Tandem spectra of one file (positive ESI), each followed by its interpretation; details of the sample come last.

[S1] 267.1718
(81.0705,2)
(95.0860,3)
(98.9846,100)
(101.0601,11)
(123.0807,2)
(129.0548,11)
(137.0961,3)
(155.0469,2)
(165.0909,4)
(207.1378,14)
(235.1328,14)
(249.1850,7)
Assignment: Likely formula C12H27O4P ([M+H]+, ion C12H28O4P+). Confidence 0.99. It comes off at 610 s.
Peak formulas, by exact mass: 98.9846: H4O4P+ (loss of C12H24)
Structure candidates for C12H27O4P [M+H]+, most likely first: Tributyl phosphate, CCCCOP(=O)(OCCCC)OCCCC: 0.30; Triisobutyl phosphate, CC(C)COP(=O)(OCC(C)C)OCC(C)C: 0.04; tritert-butyl phosphate, CC(C)(C)OP(=O)(OC(C)(C)C)OC(C)(C)C: 0.03; something else: 0.63

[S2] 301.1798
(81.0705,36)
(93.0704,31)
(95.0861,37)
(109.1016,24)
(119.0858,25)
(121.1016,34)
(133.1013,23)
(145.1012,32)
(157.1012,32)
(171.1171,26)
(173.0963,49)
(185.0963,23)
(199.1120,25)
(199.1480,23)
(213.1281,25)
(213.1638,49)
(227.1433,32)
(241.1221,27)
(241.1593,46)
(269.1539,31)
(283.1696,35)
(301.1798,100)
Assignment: Ion formula C19H25O3+; adduct and structure open. Confidence 1.00. It comes off at 611 s.
Peak formulas, by exact mass: 81.0705: C6H9+; 93.0704: C7H9+; 95.0861: C7H11+; 109.1016: C8H13+ (loss of C11H12O3); 119.0858: C9H11+ (loss of C10H14O3); 121.1016: C9H13+ (loss of C10H12O3); 133.1013: C10H13+ (loss of C9H12O3); 145.1012: C11H13+ (loss of C8H12O3); 157.1012: C12H13+ (loss of C7H12O3); 171.1171: C13H15+ (loss of C6H10O3); 173.0963: C12H13O+ (loss of C7H12O2); 185.0963: C13H13O+ (loss of C6H12O2); 199.1120: C14H15O+ (loss of C5H10O2); 199.1480: C15H19+ (loss of C4H6O3); 213.1281: C15H17O+ (loss of C4H8O2); 213.1638: C16H21+ (loss of C3H4O3); 227.1433: C16H19O+ (loss of C3H6O2); 241.1593: C17H21O+ (loss of C2H4O2); 269.1539: C18H21O2+ (loss of CH4O); 283.1696: C19H23O2+ (loss of H2O); 301.1798: precursor

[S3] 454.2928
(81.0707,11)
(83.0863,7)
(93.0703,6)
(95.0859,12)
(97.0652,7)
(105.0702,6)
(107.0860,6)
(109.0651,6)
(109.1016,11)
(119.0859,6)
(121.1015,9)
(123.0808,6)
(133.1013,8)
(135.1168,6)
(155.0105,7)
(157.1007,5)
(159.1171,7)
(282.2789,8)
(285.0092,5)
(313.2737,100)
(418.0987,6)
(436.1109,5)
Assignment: Lipid: LPE 16:0 (C21H44NO7P, [M+H]+). The spectrum gives chain length, not branching or attachment site. It comes off at 611 s.
Peak formulas, by exact mass: 81.0707: C6H9+; 83.0863: C6H11+; 93.0703: C7H9+; 95.0859: C7H11+; 97.0652: C6H9O+; 105.0702: C8H9+; 107.0860: C8H11+; 109.0651: C7H9O+; 109.1016: C8H13+; 119.0859: C9H11+; 121.1015: C9H13+; 123.0808: C8H11O+; 133.1013: C10H13+; 135.1168: C10H15+; 155.0105: C3H8O5P+; 159.1171: C12H15+

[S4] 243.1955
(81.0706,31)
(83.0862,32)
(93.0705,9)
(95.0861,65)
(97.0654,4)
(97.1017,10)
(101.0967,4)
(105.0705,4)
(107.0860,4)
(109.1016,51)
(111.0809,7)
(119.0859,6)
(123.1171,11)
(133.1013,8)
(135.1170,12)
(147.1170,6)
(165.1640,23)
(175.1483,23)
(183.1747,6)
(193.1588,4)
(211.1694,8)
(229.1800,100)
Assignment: Ion formula C14H27O3+; adduct and structure open. Confidence 1.00. It comes off at 613 s.
Peak formulas, by exact mass: 81.0706: C6H9+ (loss of C8H18O3); 83.0862: C6H11+ (loss of C8H16O3); 93.0705: C7H9+ (loss of C7H18O3); 95.0861: C7H11+ (loss of C7H16O3); 97.0654: C6H9O+ (loss of C8H18O2); 97.1017: C7H13+ (loss of C7H14O3); 101.0967: C6H13O+ (loss of C8H14O2); 109.1016: C8H13+ (loss of C6H14O3); 111.0809: C7H11O+ (loss of C7H16O2); 119.0859: C9H11+ (loss of C5H16O3); 123.1171: C9H15+ (loss of C5H12O3); 133.1013: C10H13+ (loss of C4H14O3); 147.1170: C11H15+ (loss of C3H12O3); 165.1640: C12H21+ (loss of C2H6O3); 175.1483: C13H19+ (loss of CH8O3); 183.1747: C12H23O+ (loss of C2H4O2); 193.1588: C13H21O+ (loss of CH6O2); 211.1694: C13H23O2+ (loss of CH4O); 229.1800: C13H25O3+ (loss of CH2)

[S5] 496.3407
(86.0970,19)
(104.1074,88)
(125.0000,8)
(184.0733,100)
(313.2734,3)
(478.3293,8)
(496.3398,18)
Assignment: [M+H]+ of LPC 16:0, C24H50NO7P (rule-based lipid annotation). Branching and the place of the chain on the backbone are not determined. It comes off at 613 s.
Peak formulas, by exact mass: 86.0970: C5H12N+; 104.1074: C5H14NO+; 125.0000: C2H6O4P+; 184.0733: C5H15NO4P+; 496.3398: precursor

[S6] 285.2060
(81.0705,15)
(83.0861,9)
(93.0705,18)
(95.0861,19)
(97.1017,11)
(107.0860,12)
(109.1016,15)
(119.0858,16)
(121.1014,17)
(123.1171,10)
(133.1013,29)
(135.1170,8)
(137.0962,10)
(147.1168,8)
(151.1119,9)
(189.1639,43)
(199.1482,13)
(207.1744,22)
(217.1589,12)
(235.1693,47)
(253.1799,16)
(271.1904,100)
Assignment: Likely formula C16H28O4 ([M+H]+, ion C16H29O4+). Confidence 0.90. It comes off at 614 s.
Peak formulas, by exact mass: 81.0705: C6H9+; 83.0861: C6H11+; 93.0705: C7H9+ (loss of C9H20O4); 95.0861: C7H11+ (loss of C9H18O4); 97.1017: C7H13+ (loss of C9H16O4); 107.0860: C8H11+ (loss of C8H18O4); 109.1016: C8H13+ (loss of C8H16O4); 119.0858: C9H11+ (loss of C7H18O4); 121.1014: C9H13+ (loss of C7H16O4); 123.1171: C9H15+ (loss of C7H14O4); 133.1013: C10H13+ (loss of C6H16O4); 135.1170: C10H15+ (loss of C6H14O4); 137.0962: C9H13O+ (loss of C7H16O3); 147.1168: C11H15+ (loss of C5H14O4); 151.1119: C10H15O+ (loss of C6H14O3); 189.1639: C14H21+ (loss of C2H8O4); 199.1482: C15H19+ (loss of CH10O4); 207.1744: C14H23O+ (loss of C2H6O3); 217.1589: C15H21O+ (loss of CH8O3); 235.1693: C15H23O2+ (loss of CH6O2); 253.1799: C15H25O3+ (loss of CH4O); 271.1904: C15H27O4+ (loss of CH2)

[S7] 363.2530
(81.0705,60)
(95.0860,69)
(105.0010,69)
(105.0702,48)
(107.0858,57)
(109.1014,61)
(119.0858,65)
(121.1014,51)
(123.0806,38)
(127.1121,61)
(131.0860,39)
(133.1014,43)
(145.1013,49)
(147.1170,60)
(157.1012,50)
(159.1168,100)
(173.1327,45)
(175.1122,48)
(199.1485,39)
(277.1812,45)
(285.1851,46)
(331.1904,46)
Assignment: Ion formula C22H35O4+; adduct and structure open. Confidence 1.00. It comes off at 615 s.
Peak formulas, by exact mass: 81.0705: C6H9+; 95.0860: C7H11+; 105.0702: C8H9+; 107.0858: C8H11+; 109.1014: C8H13+; 119.0858: C9H11+; 121.1014: C9H13+; 123.0806: C8H11O+; 127.1121: C8H15O+; 131.0860: C10H11+; 133.1014: C10H13+; 145.1013: C11H13+; 147.1170: C11H15+; 157.1012: C12H13+; 159.1168: C12H15+; 173.1327: C13H17+ (loss of C9H18O4); 175.1122: C12H15O+ (loss of C10H20O3); 199.1485: C15H19+ (loss of C7H16O4); 277.1812: C17H25O3+ (loss of C5H10O); 285.1851: C19H25O2+ (loss of C3H10O2)

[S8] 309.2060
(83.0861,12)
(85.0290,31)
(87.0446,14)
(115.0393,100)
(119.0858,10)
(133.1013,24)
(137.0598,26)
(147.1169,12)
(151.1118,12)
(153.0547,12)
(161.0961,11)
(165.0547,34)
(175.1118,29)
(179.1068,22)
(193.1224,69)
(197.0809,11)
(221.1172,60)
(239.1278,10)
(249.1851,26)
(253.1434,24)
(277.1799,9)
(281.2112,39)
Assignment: Ion formula C18H29O4+; adduct and structure open. Confidence 1.00. It comes off at 615 s.
Peak formulas, by exact mass: 83.0861: C6H11+; 85.0290: C4H5O2+; 87.0446: C4H7O2+; 115.0393: C5H7O3+ (loss of C13H22O); 119.0858: C9H11+ (loss of C9H18O4); 133.1013: C10H13+ (loss of C8H16O4); 137.0598: C8H9O2+ (loss of C10H20O2); 147.1169: C11H15+ (loss of C7H14O4); 151.1118: C10H15O+ (loss of C8H14O3); 153.0547: C8H9O3+ (loss of C10H20O); 161.0961: C11H13O+ (loss of C7H16O3); 165.0547: C9H9O3+ (loss of C9H20O); 175.1118: C12H15O+ (loss of C6H14O3); 179.1068: C11H15O2+ (loss of C7H14O2); 193.1224: C12H17O2+ (loss of C6H12O2); 197.0809: C10H13O4+ (loss of C8H16); 221.1172: C13H17O3+ (loss of C5H12O); 239.1278: C13H19O4+ (loss of C5H10); 249.1851: C16H25O2+ (loss of C2H4O2); 253.1434: C14H21O4+ (loss of C4H8); 277.1799: C17H25O3+ (loss of CH4O); 281.2112: C17H29O3+ (loss of CO)

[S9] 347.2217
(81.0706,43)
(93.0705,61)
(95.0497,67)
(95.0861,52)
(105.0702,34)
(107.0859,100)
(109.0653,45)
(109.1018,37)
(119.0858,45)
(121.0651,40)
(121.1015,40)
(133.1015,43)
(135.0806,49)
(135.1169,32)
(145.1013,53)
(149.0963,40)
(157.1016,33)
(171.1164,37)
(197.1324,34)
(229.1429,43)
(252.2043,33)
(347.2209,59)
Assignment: Ion formula C21H31O4+; adduct and structure open. Confidence 1.00. It comes off at 616 s.
Peak formulas, by exact mass: 81.0706: C6H9+; 93.0705: C7H9+; 95.0497: C6H7O+; 95.0861: C7H11+; 105.0702: C8H9+; 107.0859: C8H11+; 109.0653: C7H9O+; 109.1018: C8H13+; 119.0858: C9H11+; 121.0651: C8H9O+; 121.1015: C9H13+; 133.1015: C10H13+; 135.0806: C9H11O+; 135.1169: C10H15+; 145.1013: C11H13+; 149.0963: C10H13O+ (loss of C11H18O3); 157.1016: C12H13+ (loss of C9H18O4); 197.1324: C15H17+ (loss of C6H14O4); 347.2209: precursor

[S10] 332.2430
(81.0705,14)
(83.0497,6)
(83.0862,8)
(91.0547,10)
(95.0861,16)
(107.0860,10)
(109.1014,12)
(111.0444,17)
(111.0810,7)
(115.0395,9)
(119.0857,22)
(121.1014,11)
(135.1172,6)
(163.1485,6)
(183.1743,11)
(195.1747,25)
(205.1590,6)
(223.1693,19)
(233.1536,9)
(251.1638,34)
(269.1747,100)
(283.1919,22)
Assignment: Likely formula C17H30O5 ([M+NH4]+, ion C17H34NO5+). Confidence 0.94. It comes off at 617 s.
Peak formulas, by exact mass: 81.0705: C6H9+; 83.0497: C5H7O+; 83.0862: C6H11+; 91.0547: C7H7+; 95.0861: C7H11+; 107.0860: C8H11+; 109.1014: C8H13+; 111.0444: C6H7O2+; 111.0810: C7H11O+; 115.0395: C5H7O3+; 119.0857: C9H11+; 121.1014: C9H13+; 135.1172: C10H15+ (loss of C7H19NO5); 163.1485: C12H19+ (loss of C5H15NO5); 183.1743: C12H23O+ (loss of C5H11NO4); 195.1747: C13H23O+ (loss of C4H11NO4); 205.1590: C14H21O+ (loss of C3H13NO4); 223.1693: C14H23O2+ (loss of C3H11NO3); 233.1536: C15H21O2+ (loss of C2H13NO3); 269.1747: C15H25O4+ (loss of C2H9NO); 283.1919: C16H27O4+ (loss of CH7NO)

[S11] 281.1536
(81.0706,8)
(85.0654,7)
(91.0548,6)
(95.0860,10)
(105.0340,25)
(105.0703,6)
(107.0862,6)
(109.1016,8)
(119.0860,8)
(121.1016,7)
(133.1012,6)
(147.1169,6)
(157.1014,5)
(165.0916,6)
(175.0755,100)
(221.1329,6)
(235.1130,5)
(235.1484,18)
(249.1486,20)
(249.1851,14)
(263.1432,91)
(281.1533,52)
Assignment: Ion formula C19H21O2+; adduct and structure open. Confidence 0.99. It comes off at 618 s.
Peak formulas, by exact mass: 81.0706: C6H9+; 85.0654: C5H9O+ (loss of C14H12O); 91.0548: C7H7+ (loss of C12H14O2); 95.0860: C7H11+ (loss of C12H10O2); 105.0340: C7H5O+ (loss of C12H16O); 105.0703: C8H9+ (loss of C11H12O2); 107.0862: C8H11+ (loss of C11H10O2); 109.1016: C8H13+ (loss of C11H8O2); 119.0860: C9H11+ (loss of C10H10O2); 121.1016: C9H13+ (loss of C10H8O2); 133.1012: C10H13+ (loss of C9H8O2); 147.1169: C11H15+ (loss of C8H6O2); 157.1014: C12H13+ (loss of C7H8O2); 165.0916: C10H13O2+ (loss of C9H8); 175.0755: C11H11O2+ (loss of C8H10); 221.1329: C17H17+ (loss of C2H4O2); 235.1130: C17H15O+ (loss of C2H6O); 235.1484: C18H19+ (loss of CH2O2); 263.1432: C19H19O+ (loss of H2O); 281.1533: precursor

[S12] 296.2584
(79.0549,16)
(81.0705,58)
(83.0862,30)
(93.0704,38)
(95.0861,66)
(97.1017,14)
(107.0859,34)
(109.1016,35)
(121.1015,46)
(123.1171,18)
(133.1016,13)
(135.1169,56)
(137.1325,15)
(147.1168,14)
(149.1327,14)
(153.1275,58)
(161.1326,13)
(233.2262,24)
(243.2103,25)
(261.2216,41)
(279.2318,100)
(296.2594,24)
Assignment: Ion formula C18H34NO2+; adduct and structure open. Confidence 1.00. It comes off at 618 s.
Peak formulas, by exact mass: 79.0549: C6H7+; 81.0705: C6H9+; 83.0862: C6H11+; 93.0704: C7H9+; 95.0861: C7H11+; 97.1017: C7H13+ (loss of C11H21NO2); 107.0859: C8H11+ (loss of C10H23NO2); 109.1016: C8H13+ (loss of C10H21NO2); 121.1015: C9H13+ (loss of C9H21NO2); 123.1171: C9H15+ (loss of C9H19NO2); 133.1016: C10H13+ (loss of C8H21NO2); 135.1169: C10H15+ (loss of C8H19NO2); 137.1325: C10H17+ (loss of C8H17NO2); 147.1168: C11H15+ (loss of C7H19NO2); 149.1327: C11H17+ (loss of C7H17NO2); 153.1275: C10H17O+ (loss of C8H17NO); 161.1326: C12H17+ (loss of C6H17NO2); 233.2262: C17H29+ (loss of CH5NO2); 261.2216: C18H29O+ (loss of H2O + NH3); 279.2318: C18H31O2+ (loss of NH3); 296.2594: precursor

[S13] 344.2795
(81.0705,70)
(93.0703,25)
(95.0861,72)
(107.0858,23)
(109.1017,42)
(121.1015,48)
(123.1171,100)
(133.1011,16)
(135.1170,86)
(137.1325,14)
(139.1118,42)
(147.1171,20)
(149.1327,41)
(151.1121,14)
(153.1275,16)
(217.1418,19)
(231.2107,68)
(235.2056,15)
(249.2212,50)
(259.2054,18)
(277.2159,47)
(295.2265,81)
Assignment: Likely formula C19H34O4 ([M+NH4]+, ion C19H38NO4+). Confidence 0.97. It comes off at 620 s.
Peak formulas, by exact mass: 81.0705: C6H9+; 93.0703: C7H9+; 95.0861: C7H11+; 107.0858: C8H11+; 109.1017: C8H13+; 121.1015: C9H13+; 123.1171: C9H15+; 133.1011: C10H13+; 135.1170: C10H15+; 137.1325: C10H17+; 139.1118: C9H15O+; 147.1171: C11H15+ (loss of C8H23NO4); 149.1327: C11H17+ (loss of C8H21NO4); 151.1121: C10H15O+ (loss of C9H23NO3); 153.1275: C10H17O+ (loss of C9H21NO3); 231.2107: C17H27+ (loss of C2H11NO4); 235.2056: C16H27O+ (loss of C3H11NO3); 249.2212: C17H29O+ (loss of C2H9NO3)

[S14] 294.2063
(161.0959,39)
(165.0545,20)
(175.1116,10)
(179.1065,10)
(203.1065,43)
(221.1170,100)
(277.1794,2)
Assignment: Ion formula C17H28NO3+; adduct and structure open. Confidence 1.00. It comes off at 620 s.
Peak formulas, by exact mass: 161.0959: C11H13O+ (loss of C6H15NO2); 165.0545: C9H9O3+ (loss of C8H19N); 175.1116: C12H15O+ (loss of C5H13NO2); 179.1065: C11H15O2+ (loss of C6H13NO); 221.1170: C13H17O3+ (loss of C4H11N)

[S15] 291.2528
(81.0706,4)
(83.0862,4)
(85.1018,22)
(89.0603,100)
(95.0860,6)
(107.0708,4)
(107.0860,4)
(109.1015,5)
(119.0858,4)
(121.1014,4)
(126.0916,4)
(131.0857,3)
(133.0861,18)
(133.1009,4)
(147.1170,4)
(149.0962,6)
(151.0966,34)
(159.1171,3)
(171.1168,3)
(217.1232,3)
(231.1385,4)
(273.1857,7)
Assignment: Likely formula C16H34O4 ([M+H]+, ion C16H35O4+). Confidence 0.94. It comes off at 621 s.
Peak formulas, by exact mass: 85.1018: C6H13+; 95.0860: C7H11+ (loss of C9H24O4); 107.0708: C4H11O3+ (loss of C12H24O); 109.1015: C8H13+ (loss of C8H22O4); 119.0858: C9H11+ (loss of C7H24O4); 121.1014: C9H13+ (loss of C7H22O4); 151.0966: C6H15O4+ (loss of C10H20)
Structure candidates for C16H34O4 [M+H]+, most likely first: 2-[2-(2-decoxyethoxy)ethoxy]ethanol, CCCCCCCCCCOCCOCCOCCO: 0.30; 2-[2-[2-(8-methylnonoxy)ethoxy]ethoxy]ethanol, CC(C)CCCCCCCOCCOCCOCCO: 0.16; 2-[2-[2-(7-methylnonoxy)ethoxy]ethoxy]ethanol, CCC(C)CCCCCCOCCOCCOCCO: 0.06; 2-[2-[2-(3-methylnonoxy)ethoxy]ethoxy]ethanol, CCCCCCC(C)CCOCCOCCOCCO: 0.06; something else: 0.42

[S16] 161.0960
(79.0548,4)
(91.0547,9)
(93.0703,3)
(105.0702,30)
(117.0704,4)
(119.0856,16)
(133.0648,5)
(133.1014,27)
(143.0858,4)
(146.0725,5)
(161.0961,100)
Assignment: Ion formula C11H13O+; adduct and structure open. Confidence 1.00. It comes off at 622 s.
Peak formulas, by exact mass: 79.0548: C6H7+ (loss of C5H6O); 91.0547: C7H7+ (loss of C4H6O); 93.0703: C7H9+ (loss of C4H4O); 105.0702: C8H9+ (loss of C3H4O); 117.0704: C9H9+ (loss of C2H4O); 119.0856: C9H11+ (loss of C2H2O); 133.0648: C9H9O+ (loss of C2H4); 133.1014: C10H13+ (loss of CO); 143.0858: C11H11+ (loss of H2O); 146.0725: C10H10O+•; 161.0961: precursor

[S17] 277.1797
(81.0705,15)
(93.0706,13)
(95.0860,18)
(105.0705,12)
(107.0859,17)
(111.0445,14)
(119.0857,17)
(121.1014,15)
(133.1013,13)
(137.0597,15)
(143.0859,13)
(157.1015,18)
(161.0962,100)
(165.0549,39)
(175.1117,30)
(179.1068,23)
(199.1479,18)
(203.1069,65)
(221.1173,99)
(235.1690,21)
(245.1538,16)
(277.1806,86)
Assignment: Ion formula C17H25O3+; adduct and structure open. Confidence 1.00. It comes off at 622 s.
Peak formulas, by exact mass: 81.0705: C6H9+ (loss of C11H16O3); 93.0706: C7H9+ (loss of C10H16O3); 95.0860: C7H11+ (loss of C10H14O3); 105.0705: C8H9+ (loss of C9H16O3); 107.0859: C8H11+ (loss of C9H14O3); 111.0445: C6H7O2+ (loss of C11H18O); 119.0857: C9H11+ (loss of C8H14O3); 121.1014: C9H13+ (loss of C8H12O3); 133.1013: C10H13+ (loss of C7H12O3); 137.0597: C8H9O2+ (loss of C9H16O); 143.0859: C11H11+ (loss of C6H14O3); 157.1015: C12H13+ (loss of C5H12O3); 161.0962: C11H13O+ (loss of C6H12O2); 165.0549: C9H9O3+ (loss of C8H16); 175.1117: C12H15O+ (loss of C5H10O2); 179.1068: C11H15O2+ (loss of C6H10O); 199.1479: C15H19+ (loss of C2H6O3); 203.1069: C13H15O2+ (loss of C4H10O); 221.1173: C13H17O3+ (loss of C4H8); 245.1538: C16H21O2+ (loss of CH4O); 277.1806: precursor

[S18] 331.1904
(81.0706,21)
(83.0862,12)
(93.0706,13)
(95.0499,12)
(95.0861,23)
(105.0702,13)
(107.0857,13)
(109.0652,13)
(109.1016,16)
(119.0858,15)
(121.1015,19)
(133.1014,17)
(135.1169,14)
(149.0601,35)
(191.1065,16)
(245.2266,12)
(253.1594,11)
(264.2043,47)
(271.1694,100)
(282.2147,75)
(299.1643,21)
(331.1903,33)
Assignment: Ion formula C20H27O4+; adduct and structure open. Confidence 0.99. It comes off at 623 s.
Peak formulas, by exact mass: 81.0706: C6H9+; 83.0862: C6H11+; 93.0706: C7H9+; 95.0499: C6H7O+; 95.0861: C7H11+; 105.0702: C8H9+; 107.0857: C8H11+; 109.0652: C7H9O+; 109.1016: C8H13+; 119.0858: C9H11+; 121.1015: C9H13+; 133.1014: C10H13+ (loss of C10H14O4); 135.1169: C10H15+ (loss of C10H12O4); 149.0601: C9H9O2+ (loss of C11H18O2); 191.1065: C12H15O2+ (loss of C8H12O2); 253.1594: C18H21O+ (loss of C2H6O3); 271.1694: C18H23O2+ (loss of C2H4O2); 299.1643: C19H23O3+ (loss of CH4O); 331.1903: precursor

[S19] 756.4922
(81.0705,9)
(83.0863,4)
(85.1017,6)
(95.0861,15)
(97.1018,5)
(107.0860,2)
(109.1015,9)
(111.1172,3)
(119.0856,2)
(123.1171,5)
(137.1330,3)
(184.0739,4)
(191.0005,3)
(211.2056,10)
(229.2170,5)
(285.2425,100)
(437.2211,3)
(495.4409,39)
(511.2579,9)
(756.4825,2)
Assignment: [M+NH4]+ of SQDG 14:0_14:0, C37H70O12S (rule-based lipid annotation). The spectrum gives chain length, not branching or attachment site. It comes off at 624 s.
Peak formulas, by exact mass: 81.0705: C6H9+; 85.1017: C6H13+; 95.0861: C7H11+; 97.1018: C7H13+; 109.1015: C8H13+; 123.1171: C9H15+; 211.2056: C14H27O+; 229.2170: C14H29O2+; 285.2425: C17H33O3+; 511.2579: C23H43O10S+

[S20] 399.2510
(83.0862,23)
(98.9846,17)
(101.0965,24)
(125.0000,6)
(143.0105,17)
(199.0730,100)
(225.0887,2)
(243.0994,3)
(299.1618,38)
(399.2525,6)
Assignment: Tri(butoxyethyl)phosphate, CCCCOCCOP(=O)(OCCOCCCC)OCCOCCCC; C18H39O7P, [M+H]+. No standard was run. Confidence 0.90. It comes off at 624 s.
Peak formulas, by exact mass: 83.0862: C6H11+; 98.9846: H4O4P+; 101.0965: C6H13O+ from *CCOCCCC; 125.0000: C2H6O4P+; 143.0105: C2H8O5P+; 199.0730: C6H16O5P+; 399.2525: precursor
Structure candidates for C18H39O7P [M+H]+, most likely first: Tri(butoxyethyl)phosphate, CCCCOCCOP(=O)(OCCOCCCC)OCCOCCCC: 0.90; something else: 0.10

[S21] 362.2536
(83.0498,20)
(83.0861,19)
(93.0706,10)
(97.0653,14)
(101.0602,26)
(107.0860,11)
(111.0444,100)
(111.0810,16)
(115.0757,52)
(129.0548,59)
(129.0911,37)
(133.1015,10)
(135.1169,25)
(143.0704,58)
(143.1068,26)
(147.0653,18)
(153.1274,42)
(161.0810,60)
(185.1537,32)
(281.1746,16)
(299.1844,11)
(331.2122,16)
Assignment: Likely formula C18H32O6 ([M+NH4]+, ion C18H36NO6+). Class: Fatty Acyls. Confidence 0.97. It comes off at 625 s.
Peak formulas, by exact mass: 83.0498: C5H7O+; 83.0861: C6H11+; 93.0706: C7H9+; 97.0653: C6H9O+; 101.0602: C5H9O2+; 107.0860: C8H11+; 111.0444: C6H7O2+; 111.0810: C7H11O+; 115.0757: C6H11O2+; 129.0548: C6H9O3+; 129.0911: C7H13O2+; 133.1015: C10H13+; 135.1169: C10H15+; 143.0704: C7H11O3+; 143.1068: C8H15O2+; 147.0653: C6H11O4+; 153.1274: C10H17O+; 161.0810: C7H13O4+; 185.1537: C11H21O2+ (loss of C7H15NO4); 331.2122: C17H31O6+ (loss of CH5N)

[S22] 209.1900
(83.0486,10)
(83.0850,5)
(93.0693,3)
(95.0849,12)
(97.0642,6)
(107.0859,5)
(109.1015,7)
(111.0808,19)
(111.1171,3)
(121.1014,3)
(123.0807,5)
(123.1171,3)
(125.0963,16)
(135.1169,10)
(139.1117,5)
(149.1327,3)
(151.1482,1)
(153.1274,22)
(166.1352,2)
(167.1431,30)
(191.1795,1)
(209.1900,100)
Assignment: Ion formula C14H25O+; adduct and structure open. Confidence 1.00. It comes off at 626 s.
Peak formulas, by exact mass: 83.0486: C5H7O+ (loss of C9H18); 83.0850: C6H11+ (loss of C8H14O); 93.0693: C7H9+ (loss of C7H16O); 95.0849: C7H11+ (loss of C7H14O); 97.0642: C6H9O+ (loss of C8H16); 107.0859: C8H11+ (loss of C6H14O); 109.1015: C8H13+ (loss of C6H12O); 111.0808: C7H11O+ (loss of C7H14); 111.1171: C8H15+ (loss of C6H10O); 121.1014: C9H13+ (loss of C5H12O); 123.0807: C8H11O+ (loss of C6H14); 123.1171: C9H15+ (loss of C5H10O); 125.0963: C8H13O+ (loss of C6H12); 135.1169: C10H15+ (loss of C4H10O); 139.1117: C9H15O+ (loss of C5H10); 149.1327: C11H17+ (loss of C3H8O); 151.1482: C11H19+ (loss of C3H6O); 153.1274: C10H17O+ (loss of C4H8); 167.1431: C11H19O+ (loss of C3H6); 191.1795: C14H23+ (loss of H2O); 209.1900: precursor

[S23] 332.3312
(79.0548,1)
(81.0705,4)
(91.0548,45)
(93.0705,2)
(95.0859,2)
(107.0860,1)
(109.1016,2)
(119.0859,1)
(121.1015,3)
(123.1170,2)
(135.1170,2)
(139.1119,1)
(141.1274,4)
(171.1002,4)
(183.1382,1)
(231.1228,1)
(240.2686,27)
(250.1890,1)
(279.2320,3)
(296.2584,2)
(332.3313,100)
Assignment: Benzyl-dimethyl-tetradecylammonium, CCCCCCCCCCCCCC[N+](C)(C)Cc1ccccc1 or a close isomer (C23H42N, [M]+). Class: Benzene and substituted derivatives. Confidence 0.92. It comes off at 627 s.
Peak formulas, by exact mass: 81.0705: C6H9+; 91.0548: C7H7+; 95.0859: C7H11+; 121.1015: C9H13+; 135.1170: C10H15+ (loss of C13H27N); 240.2686: C16H34N+ (loss of C7H8); 332.3313: precursor
Structure candidates for C23H42N [M]+, most likely first: Benzyl-dimethyl-tetradecylammonium, CCCCCCCCCCCCCC[N+](C)(C)Cc1ccccc1: 0.92; something else: 0.08

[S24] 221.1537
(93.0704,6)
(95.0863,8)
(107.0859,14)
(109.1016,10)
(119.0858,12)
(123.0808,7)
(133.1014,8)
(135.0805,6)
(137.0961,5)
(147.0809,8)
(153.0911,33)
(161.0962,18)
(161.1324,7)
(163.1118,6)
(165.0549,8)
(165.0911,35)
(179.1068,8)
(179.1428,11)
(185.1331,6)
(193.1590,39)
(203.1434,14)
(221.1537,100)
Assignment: Ion formula C14H21O2+; adduct and structure open. Confidence 1.00. It comes off at 628 s.
Peak formulas, by exact mass: 93.0704: C7H9+ (loss of C7H12O2); 95.0863: C7H11+ (loss of C7H10O2); 107.0859: C8H11+ (loss of C6H10O2); 109.1016: C8H13+ (loss of C6H8O2); 119.0858: C9H11+ (loss of C5H10O2); 123.0808: C8H11O+ (loss of C6H10O); 133.1014: C10H13+ (loss of C4H8O2); 135.0805: C9H11O+ (loss of C5H10O); 137.0961: C9H13O+ (loss of C5H8O); 147.0809: C10H11O+ (loss of C4H10O); 153.0911: C9H13O2+ (loss of C5H8); 161.0962: C11H13O+ (loss of C3H8O); 161.1324: C12H17+ (loss of C2H4O2); 163.1118: C11H15O+ (loss of C3H6O); 165.0911: C10H13O2+ (loss of C4H8); 179.1068: C11H15O2+ (loss of C3H6); 179.1428: C12H19O+ (loss of C2H2O); 185.1331: C14H17+ (loss of 2 H2O); 193.1590: C13H21O+ (loss of CO); 203.1434: C14H19O+ (loss of H2O); 221.1537: precursor

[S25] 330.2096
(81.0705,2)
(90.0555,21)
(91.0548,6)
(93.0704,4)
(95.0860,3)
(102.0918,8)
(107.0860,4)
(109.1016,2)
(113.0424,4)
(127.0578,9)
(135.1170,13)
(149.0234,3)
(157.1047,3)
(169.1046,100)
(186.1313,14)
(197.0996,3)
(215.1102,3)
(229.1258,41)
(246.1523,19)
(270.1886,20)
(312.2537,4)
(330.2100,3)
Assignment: Likely formula C17H31NO3S ([M+H]+, ion C17H32NO3S+). Confidence 0.93. It comes off at 629 s.
Peak formulas, by exact mass: 90.0555: C3H8NO2+; 91.0548: C7H7+; 93.0704: C7H9+; 102.0918: C5H12NO+; 127.0578: C7H11S+; 135.1170: C10H15+ (loss of C7H17NO3S); 169.1046: C10H17S+ (loss of C7H15NO3); 186.1313: C10H20NS+ (loss of C7H12O3); 229.1258: C12H21O2S+ (loss of C5H11NO); 246.1523: C12H24NO2S+ (loss of C5H8O); 270.1886: C15H28NOS+ (loss of C2H4O2); 330.2100: precursor

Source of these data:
Source given for the study: environmental samples
Instrument: Q Exactive
Preparation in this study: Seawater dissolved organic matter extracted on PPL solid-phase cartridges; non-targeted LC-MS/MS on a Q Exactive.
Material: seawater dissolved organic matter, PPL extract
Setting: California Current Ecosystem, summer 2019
Extract: PPL solid-phase extraction
Title: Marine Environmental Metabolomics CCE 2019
